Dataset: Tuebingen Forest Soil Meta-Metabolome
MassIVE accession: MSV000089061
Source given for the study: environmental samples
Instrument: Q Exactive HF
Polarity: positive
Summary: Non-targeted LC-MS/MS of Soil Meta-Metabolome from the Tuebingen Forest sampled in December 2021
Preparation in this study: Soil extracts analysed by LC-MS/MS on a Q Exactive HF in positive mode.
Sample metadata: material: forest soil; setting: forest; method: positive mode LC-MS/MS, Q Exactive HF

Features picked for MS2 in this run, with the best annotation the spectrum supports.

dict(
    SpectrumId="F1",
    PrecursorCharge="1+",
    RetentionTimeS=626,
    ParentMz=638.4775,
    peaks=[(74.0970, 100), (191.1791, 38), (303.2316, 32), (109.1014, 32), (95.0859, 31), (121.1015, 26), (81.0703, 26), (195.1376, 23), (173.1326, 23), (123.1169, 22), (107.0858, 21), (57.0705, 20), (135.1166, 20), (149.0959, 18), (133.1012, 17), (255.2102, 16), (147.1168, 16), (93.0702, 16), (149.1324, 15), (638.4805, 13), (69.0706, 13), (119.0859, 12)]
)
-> Assigned ions: 303.2316 C20H31O2+, 191.1791 C14H23+, 109.1014 C8H13+, 95.0859 C7H11+. Composition C40H64NO5+; not identified further. Likely class: Prenol lipids. (p = 1.00)

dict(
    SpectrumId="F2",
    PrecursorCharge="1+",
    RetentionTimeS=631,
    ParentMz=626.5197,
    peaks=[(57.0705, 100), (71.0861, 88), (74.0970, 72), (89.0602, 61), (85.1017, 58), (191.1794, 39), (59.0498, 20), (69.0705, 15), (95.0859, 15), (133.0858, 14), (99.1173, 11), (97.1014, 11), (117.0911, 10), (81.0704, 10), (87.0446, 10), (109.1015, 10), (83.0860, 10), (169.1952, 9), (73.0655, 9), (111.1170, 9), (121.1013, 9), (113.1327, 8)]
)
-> Composition C33H72NO9+; not identified further. (p = 0.98)

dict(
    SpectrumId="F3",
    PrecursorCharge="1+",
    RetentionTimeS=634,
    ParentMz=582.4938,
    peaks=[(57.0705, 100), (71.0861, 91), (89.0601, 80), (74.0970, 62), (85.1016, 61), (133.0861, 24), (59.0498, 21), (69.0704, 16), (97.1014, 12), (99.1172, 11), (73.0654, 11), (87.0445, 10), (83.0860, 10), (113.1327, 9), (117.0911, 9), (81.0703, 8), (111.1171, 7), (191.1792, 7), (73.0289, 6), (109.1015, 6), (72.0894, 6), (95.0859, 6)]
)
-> Assigned ions: 97.1014 C7H13+, 85.1016 C6H13+, 71.0861 C5H11+, 69.0704 C5H9+, 59.0498 C3H7O+, 57.0705 C4H9+. Composition C31H68NO8+; not identified further. (p = 0.97)

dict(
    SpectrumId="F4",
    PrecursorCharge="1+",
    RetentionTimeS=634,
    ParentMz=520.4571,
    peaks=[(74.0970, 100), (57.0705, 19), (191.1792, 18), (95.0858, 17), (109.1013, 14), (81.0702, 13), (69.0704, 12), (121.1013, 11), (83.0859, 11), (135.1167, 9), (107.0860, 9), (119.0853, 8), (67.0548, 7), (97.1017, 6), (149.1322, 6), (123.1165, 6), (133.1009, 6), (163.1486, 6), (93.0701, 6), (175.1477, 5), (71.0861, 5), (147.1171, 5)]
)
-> Composition C29H62NO6+; not identified further. Another ion of the same compound would help confirm this. (p = 0.96)

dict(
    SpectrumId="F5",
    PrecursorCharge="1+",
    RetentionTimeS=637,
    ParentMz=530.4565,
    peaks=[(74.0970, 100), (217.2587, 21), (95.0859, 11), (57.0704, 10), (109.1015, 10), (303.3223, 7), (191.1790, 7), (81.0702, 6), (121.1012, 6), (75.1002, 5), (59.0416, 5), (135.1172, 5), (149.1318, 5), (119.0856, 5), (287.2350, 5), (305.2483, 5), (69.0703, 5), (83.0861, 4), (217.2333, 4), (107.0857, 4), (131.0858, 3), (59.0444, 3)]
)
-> Composition C34H60NO3+; not identified further. (p = 0.99)

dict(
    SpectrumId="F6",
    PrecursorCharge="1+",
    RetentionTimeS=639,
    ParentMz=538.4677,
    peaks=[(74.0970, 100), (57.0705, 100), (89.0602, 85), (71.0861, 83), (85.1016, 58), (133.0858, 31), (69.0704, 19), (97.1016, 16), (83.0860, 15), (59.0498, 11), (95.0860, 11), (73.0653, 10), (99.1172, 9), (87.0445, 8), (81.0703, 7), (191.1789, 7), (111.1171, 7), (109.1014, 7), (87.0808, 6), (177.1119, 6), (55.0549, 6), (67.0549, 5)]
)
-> Composition C29H64NO7+; not identified further. (p = 0.99)

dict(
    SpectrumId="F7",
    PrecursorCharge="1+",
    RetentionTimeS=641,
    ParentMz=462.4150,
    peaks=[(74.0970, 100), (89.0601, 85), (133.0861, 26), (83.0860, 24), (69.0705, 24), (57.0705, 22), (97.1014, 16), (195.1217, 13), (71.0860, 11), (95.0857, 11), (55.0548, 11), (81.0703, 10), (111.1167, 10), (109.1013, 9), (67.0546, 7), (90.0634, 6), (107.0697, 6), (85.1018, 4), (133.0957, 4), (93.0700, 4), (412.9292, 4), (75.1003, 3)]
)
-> Composition C26H56NO5+; not identified further. (p = 0.95)

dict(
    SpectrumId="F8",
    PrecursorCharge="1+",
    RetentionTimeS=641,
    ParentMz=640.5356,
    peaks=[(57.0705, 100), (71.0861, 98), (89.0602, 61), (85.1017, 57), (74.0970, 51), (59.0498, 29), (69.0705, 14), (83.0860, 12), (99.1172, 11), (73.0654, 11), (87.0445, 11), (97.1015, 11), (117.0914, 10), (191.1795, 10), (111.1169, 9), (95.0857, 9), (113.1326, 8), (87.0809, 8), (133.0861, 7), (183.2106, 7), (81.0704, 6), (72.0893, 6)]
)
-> Composition C34H74NO9+; not identified further. (p = 0.98)

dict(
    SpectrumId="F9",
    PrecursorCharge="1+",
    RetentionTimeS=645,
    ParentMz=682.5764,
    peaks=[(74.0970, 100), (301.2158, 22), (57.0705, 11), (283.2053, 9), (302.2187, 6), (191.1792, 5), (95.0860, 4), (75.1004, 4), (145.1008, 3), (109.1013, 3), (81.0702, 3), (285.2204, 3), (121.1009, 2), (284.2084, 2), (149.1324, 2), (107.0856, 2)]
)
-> Unassigned.

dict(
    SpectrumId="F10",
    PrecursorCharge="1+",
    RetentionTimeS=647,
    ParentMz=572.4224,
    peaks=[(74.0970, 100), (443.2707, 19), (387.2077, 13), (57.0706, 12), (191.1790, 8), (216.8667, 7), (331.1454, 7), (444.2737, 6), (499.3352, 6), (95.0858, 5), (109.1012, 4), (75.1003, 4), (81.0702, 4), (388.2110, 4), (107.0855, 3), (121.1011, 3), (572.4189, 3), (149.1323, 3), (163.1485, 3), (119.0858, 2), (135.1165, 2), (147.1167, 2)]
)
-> No confident match or formula.

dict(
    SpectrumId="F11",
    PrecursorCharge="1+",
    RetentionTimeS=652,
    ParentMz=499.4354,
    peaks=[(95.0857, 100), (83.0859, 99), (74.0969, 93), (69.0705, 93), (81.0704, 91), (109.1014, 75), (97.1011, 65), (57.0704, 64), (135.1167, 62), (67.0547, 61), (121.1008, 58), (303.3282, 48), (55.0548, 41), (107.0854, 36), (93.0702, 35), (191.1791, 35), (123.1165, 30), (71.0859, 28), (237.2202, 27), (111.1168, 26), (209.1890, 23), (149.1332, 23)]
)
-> Likely formula C30H58O5 ([M+H]+, ion C30H59O5+). (p = 0.95)

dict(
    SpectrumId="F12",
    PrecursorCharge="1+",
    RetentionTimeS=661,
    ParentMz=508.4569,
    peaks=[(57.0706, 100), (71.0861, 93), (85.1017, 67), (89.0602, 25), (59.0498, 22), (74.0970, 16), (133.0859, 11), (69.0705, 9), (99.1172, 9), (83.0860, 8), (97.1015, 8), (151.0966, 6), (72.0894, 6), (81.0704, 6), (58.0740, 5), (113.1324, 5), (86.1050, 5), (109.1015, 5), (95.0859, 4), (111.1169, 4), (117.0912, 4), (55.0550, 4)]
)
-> Likely formula C28H58O6 ([M+NH4]+, ion C28H62NO6+). (p = 0.91).
Structure candidates for C28H58O6 [M+NH4]+, most likely first: CCCCCCCCCCCCCOCC(C)OCC(C)OCC(C)OCC(C)OCC(C)O (in silico) 9% | CCCCCCCCCCCCCCCCOCC(C)OCC(C)OCCOCCOCCO (in silico) 4% | other 87%

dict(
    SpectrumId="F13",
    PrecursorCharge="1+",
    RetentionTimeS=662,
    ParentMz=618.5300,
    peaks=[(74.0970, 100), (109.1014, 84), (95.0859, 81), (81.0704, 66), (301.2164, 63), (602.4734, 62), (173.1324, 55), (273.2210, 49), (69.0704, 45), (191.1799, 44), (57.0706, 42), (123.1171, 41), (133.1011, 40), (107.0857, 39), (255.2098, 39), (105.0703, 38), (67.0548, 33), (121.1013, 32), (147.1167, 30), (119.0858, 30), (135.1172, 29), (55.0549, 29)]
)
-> Composition C35H72NO7+; not identified further. Another ion of the same compound would help confirm this. (p = 0.95)

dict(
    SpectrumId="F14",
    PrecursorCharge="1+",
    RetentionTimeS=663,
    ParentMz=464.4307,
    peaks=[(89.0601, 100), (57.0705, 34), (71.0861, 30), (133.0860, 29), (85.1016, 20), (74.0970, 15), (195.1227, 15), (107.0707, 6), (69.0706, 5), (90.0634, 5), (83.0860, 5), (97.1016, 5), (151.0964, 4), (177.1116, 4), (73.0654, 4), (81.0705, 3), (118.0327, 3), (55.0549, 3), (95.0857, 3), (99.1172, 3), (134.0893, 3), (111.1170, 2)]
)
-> Likely formula C26H54O5 ([M+NH4]+, ion C26H58NO5+). (p = 0.97).
Structure candidates for C26H54O5 [M+NH4]+, most likely first: 2-[2-[2-(2-octadecoxyethoxy)ethoxy]ethoxy]ethanol, CCCCCCCCCCCCCCCCCCOCCOCCOCCOCCO 46% | other 54%

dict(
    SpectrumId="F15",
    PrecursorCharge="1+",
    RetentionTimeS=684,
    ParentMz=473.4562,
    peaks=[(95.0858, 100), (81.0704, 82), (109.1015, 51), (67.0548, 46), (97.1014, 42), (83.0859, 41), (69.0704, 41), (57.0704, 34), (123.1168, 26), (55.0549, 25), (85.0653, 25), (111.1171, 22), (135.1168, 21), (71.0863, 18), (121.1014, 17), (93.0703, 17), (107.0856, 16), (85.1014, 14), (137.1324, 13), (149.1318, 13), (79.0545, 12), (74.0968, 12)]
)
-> Likely formula C29H60O4 ([M+H]+, ion C29H61O4+). (p = 0.94)

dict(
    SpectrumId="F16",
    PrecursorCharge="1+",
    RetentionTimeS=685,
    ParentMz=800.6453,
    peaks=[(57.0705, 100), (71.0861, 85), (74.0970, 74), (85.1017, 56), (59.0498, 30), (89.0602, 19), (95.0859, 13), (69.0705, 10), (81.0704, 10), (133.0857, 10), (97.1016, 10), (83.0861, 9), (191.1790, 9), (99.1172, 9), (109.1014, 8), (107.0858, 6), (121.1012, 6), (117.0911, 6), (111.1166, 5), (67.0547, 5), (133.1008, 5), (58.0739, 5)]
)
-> Composition C42H90NO12+; not identified further. (p = 0.93)

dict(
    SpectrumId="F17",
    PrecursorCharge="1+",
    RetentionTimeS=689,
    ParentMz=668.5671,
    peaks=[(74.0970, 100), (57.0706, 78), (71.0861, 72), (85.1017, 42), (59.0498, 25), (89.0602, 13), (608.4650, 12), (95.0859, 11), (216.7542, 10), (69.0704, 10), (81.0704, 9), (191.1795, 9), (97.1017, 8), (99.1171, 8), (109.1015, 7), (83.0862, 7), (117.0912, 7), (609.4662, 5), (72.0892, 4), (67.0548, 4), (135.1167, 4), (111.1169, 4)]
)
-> Composition C36H78NO9+; not identified further. (p = 0.95)

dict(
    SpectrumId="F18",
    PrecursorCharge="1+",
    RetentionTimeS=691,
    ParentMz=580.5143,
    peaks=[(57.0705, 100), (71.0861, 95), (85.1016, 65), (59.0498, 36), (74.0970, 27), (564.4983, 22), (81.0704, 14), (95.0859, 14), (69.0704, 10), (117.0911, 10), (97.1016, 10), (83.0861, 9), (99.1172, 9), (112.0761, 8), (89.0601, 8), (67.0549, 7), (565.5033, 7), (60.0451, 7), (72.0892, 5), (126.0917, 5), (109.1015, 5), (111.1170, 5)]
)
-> Fragments: 85.1016 C6H13+, 71.0861 C5H11+, 59.0498 C3H7O+, 57.0705 C4H9+. Composition C32H70NO7+; not identified further. (p = 0.95)

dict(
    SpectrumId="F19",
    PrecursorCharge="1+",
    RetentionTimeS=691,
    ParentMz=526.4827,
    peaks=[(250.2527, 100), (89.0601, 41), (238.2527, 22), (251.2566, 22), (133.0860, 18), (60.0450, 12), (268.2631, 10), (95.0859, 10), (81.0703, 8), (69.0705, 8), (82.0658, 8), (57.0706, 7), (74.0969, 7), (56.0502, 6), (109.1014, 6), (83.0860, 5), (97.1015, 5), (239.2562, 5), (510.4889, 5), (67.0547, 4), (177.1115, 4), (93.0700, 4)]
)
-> Assigned ions: 268.2631 C17H34NO+, 250.2527 C17H32N+, 238.2527 C16H32N+, 95.0859 C7H11+, 81.0703 C6H9+, 60.0450 C2H6NO+. Composition C32H64NO4+; not identified further. (p = 1.00)

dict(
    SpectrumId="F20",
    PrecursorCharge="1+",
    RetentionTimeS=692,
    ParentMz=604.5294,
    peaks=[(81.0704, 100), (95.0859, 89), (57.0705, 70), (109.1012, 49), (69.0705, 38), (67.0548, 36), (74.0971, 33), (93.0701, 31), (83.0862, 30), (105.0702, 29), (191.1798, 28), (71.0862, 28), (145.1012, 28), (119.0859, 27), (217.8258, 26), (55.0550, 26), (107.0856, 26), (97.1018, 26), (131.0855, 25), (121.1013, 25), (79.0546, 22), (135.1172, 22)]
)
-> Composition C38H70NO4+; not identified further. (p = 0.97)
